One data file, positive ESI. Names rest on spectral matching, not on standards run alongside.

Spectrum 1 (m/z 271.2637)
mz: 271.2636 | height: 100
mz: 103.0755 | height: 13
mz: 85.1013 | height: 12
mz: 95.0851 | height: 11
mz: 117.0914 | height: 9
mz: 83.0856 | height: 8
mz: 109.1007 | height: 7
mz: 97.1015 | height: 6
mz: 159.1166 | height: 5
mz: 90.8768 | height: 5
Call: C17H35O2+; most likely C17H34O2 as [M+H]+. No structure assigned. Class: Fatty Acyls. Estimated probability 0.92. tR 16 s.
Structure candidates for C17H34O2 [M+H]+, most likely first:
30% Methyl hexadecanoate, CCCCCCCCCCCCCCCC(=O)OC
4% Ethyl pentadecanoate, CCCCCCCCCCCCCCC(=O)OCC
66% none of these

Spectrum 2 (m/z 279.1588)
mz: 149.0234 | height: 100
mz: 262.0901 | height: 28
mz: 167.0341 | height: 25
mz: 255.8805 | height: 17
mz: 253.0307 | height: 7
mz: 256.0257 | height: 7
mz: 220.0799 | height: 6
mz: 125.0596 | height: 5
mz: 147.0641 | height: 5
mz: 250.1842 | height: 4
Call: Fragments: 167.0341 C8H7O4+, 149.0234 C8H5O3+. C16H23O4+; most likely C16H22O4 as [M+H]+. No structure assigned. Class: Benzene and substituted derivatives. Estimated probability 0.95. tR 29 s.
Structure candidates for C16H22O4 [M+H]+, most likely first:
27% Octyl hydrogen phthalate, CCCCCCCCOC(=O)c1ccccc1C(=O)O
6% Diisobutyl phthalate, CC(C)COC(=O)c1ccccc1C(=O)OCC(C)C
3% Dibutyl phthalate, CCCCOC(=O)c1ccccc1C(=O)OCCCC
64% none of these

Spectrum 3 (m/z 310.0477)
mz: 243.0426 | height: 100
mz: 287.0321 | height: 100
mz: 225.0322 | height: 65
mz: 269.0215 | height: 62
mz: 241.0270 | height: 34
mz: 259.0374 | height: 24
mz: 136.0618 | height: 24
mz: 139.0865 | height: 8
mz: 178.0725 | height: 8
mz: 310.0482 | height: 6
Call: Unknown. tR 32 s.

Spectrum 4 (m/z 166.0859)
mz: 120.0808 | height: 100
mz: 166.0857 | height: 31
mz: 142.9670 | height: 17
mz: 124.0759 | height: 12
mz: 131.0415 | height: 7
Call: Composition C9H12NO2+; not identified further. Estimated probability 1.00. tR 34 s.

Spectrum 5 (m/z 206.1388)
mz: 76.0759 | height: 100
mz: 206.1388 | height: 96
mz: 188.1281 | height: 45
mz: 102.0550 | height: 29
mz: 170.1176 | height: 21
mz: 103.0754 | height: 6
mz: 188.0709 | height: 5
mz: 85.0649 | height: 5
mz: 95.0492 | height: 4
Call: Neutral losses: H2O (water) to 188.1281. [M+H]+ of Dexpanthenol (C9H19NO4); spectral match. CC(C)(CO)C(O)C(=O)NCCCO Regioisomers cannot be ruled out by MS2. tR 35 s.

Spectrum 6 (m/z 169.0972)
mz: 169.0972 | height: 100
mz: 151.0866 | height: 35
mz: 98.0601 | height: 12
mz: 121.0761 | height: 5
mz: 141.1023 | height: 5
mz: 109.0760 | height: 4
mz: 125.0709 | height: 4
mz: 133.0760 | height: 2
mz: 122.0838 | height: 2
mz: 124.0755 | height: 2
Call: Assigned ions: 151.0866 C8H11N2O+, 141.1023 C7H13N2O+, 121.0761 C7H9N2+, 98.0601 C5H8NO+. Composition C8H13N2O2+; not identified further. Estimated probability 1.00. tR 36 s.
Structure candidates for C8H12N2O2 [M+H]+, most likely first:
54% Cyclo(-Ala-Pro), CC1N=C(O)C2CCCN2C1=O
3% N-ethenyl-N-[2-[ethenyl(formyl)amino]ethyl]formamide, C=CN(C=O)CCN(C=C)C=O
3% 3-[2-[[(Z)-3-oxoprop-1-enyl]amino]ethylamino]prop-2-enal, O=CC=CNCCNC=CC=O
40% none of these

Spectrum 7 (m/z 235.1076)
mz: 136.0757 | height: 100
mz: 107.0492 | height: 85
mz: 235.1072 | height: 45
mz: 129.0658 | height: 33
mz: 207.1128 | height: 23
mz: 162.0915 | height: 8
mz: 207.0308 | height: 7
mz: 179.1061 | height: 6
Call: Fragments: 136.0757 C8H10NO+, 129.0658 C5H9N2O2+, 107.0492 C7H7O+. Composition C12H15N2O3+; not identified further. Estimated probability 1.00. tR 37 s.

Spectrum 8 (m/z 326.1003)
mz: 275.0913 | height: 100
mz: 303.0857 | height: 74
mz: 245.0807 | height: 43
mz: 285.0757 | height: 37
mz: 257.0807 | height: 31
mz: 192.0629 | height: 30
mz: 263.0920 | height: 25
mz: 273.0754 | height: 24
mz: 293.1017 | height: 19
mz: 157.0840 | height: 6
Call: No confident match or formula. tR 39 s.

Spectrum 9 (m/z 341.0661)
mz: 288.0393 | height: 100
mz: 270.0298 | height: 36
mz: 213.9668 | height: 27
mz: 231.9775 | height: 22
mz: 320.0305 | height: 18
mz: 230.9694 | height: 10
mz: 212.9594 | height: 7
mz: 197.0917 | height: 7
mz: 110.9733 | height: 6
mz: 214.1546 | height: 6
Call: Unassigned. tR 39 s.

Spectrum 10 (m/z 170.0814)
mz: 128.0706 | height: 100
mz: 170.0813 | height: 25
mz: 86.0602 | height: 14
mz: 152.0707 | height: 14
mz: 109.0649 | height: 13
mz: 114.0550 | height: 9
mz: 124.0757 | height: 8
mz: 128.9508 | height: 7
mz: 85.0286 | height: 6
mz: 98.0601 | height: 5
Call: Composition C8H12NO3+; not identified further. Estimated probability 1.00. tR 40 s.

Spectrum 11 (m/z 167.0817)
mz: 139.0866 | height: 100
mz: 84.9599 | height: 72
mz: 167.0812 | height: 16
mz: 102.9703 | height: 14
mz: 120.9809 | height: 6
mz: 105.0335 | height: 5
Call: Unknown. tR 40 s.

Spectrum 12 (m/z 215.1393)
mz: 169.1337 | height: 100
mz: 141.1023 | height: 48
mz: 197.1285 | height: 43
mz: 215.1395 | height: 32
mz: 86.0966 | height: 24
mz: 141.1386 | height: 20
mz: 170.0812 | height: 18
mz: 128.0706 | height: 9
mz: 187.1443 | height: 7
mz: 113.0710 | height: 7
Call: C10H19N2O3+; most likely C10H18N2O3 as [M+H]+. No structure assigned. Estimated probability 0.96. tR 40 s.
Structure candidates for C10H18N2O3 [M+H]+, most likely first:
23% CC(C)CC1NC(=O)C(C(C)O)NC1=O
10% 3-butan-2-yl-6-(1-hydroxyethyl)piperazine-2,5-dione, CCC(C)C1NC(=O)C(C(C)O)NC1=O (in silico)
3% CC(C)CC1NC(C(C)C(=O)O)NC1=O
64% none of these

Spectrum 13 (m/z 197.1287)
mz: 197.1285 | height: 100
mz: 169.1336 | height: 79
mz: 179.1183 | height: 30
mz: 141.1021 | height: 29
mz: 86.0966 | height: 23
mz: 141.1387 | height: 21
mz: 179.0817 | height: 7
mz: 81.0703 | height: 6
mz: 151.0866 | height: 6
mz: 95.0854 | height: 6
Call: Ion formula probably C10H17N2O2+. Estimated probability 0.77. tR 41 s.

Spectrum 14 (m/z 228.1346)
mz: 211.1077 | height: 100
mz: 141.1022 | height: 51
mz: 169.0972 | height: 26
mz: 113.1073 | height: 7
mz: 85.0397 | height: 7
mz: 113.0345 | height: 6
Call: C10H18N3O3+; most likely C10H17N3O3 as [M+H]+. No structure assigned. Class: Carboxylic acids and derivatives. Estimated probability 0.90. tR 41 s.
Structure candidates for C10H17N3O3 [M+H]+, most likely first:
39% Cordycedipeptide A, CCC(C)C1NC(=O)C(CC(N)=O)NC1=O
20% CC(C)CC1NC(=O)C(CC(N)=O)NC1=O
41% none of these

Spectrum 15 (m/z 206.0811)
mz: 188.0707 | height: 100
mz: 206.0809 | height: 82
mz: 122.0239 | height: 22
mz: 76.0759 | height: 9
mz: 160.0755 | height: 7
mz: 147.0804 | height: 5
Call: C11H12NO3+; most likely C11H11NO3 as [M+H]+. No structure assigned. Estimated probability 0.91. tR 43 s.
Structure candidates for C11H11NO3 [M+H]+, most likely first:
14% C#CCCC(=O)Nc1c(O)cccc1O (in silico)
5% 3-[(4-hydroxyanilino)methylidene]oxolan-2-one, O=C1OCCC1=CNc1ccc(O)cc1
81% none of these

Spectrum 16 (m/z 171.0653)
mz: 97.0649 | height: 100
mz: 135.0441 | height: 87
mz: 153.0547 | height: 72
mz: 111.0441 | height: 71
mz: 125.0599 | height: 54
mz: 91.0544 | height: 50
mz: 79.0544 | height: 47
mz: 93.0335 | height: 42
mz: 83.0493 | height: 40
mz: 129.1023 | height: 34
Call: Level 4: C8H10O4 | [M+H]+. tR 43 s.

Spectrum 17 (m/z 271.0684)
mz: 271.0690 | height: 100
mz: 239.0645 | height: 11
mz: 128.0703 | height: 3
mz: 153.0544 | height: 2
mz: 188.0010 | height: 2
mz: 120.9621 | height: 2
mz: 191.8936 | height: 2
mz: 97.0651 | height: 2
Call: Unknown. tR 44 s.

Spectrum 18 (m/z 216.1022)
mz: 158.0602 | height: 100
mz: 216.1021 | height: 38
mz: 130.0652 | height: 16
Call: C13H14NO2+; most likely C13H13NO2 as [M+H]+. No structure assigned. Estimated probability 0.98. tR 45 s.

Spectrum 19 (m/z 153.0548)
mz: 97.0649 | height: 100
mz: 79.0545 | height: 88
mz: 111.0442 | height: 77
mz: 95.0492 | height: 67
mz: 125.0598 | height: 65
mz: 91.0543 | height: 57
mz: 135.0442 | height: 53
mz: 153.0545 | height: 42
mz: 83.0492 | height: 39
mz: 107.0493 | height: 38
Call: Composition C8H9O3+; not identified further. Estimated probability 1.00. Possibly an in-source product of scan 16. tR 46 s.

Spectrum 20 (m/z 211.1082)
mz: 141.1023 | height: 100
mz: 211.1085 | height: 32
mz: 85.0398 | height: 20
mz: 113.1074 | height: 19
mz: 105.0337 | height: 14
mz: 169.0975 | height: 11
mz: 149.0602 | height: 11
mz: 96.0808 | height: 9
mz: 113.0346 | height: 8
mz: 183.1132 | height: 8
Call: Peaks explained: 141.1023 C7H13N2O+, 113.1074 C6H13N2+, 105.0337 C7H5O+, 85.0398 C3H5N2O+. Composition C10H15N2O3+; not identified further. Class: Carboxylic acids and derivatives. Estimated probability 0.94. tR 54 s.
Structure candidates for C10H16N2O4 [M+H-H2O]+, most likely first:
29% CC(C)CC1NC(=O)C(CC(=O)O)NC1=O
71% none of these

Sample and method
Organism or sample type: Amycolatopsis
Mass spectrometer: Q-Exactive
Study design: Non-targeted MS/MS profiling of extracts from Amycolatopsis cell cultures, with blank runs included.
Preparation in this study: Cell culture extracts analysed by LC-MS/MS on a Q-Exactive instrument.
Method: Q-Exactive LC-MS/MS
Material: cell culture extract
Data set: Amycolatopsis Extracts
Keywords: Amycolatopsis, LC-MS/MS, extracts
